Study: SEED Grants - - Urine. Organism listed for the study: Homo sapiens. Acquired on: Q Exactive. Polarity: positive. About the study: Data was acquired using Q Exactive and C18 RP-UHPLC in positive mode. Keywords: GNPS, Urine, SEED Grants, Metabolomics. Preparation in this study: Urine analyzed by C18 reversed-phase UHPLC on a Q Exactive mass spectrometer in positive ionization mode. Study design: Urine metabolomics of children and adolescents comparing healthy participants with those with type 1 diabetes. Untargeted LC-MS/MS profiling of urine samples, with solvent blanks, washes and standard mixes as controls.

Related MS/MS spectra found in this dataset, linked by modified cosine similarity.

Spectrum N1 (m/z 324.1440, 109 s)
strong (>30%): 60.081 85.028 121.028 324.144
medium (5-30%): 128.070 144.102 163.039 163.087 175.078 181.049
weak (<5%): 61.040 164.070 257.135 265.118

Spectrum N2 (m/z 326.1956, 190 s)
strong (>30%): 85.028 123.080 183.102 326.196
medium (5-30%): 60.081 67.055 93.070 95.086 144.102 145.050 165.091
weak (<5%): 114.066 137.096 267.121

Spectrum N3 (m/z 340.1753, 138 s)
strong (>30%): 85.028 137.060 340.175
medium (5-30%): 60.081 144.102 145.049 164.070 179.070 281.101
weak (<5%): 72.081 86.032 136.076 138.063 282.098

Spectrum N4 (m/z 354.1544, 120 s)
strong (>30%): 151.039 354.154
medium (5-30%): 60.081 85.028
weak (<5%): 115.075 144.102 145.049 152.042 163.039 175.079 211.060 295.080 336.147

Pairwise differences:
N3 = N2 +O -H2 (13.980)
N4 = N3 +O -H2 (13.979)
N3 = N1 +CH4 (16.031)

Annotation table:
N2: [M+H]+ of CAR 10:3;O, C17H27NO5 (rule-based lipid annotation). The places of the oxygens and of any double bond are not determined.
N3: The ion is C17H26NO6+. Likely class: Fatty Acyls.
N4: Likely formula C17H23NO7 ([M+H]+, ion C17H24NO7+).
N1: Tentative composition C16H22NO6+.
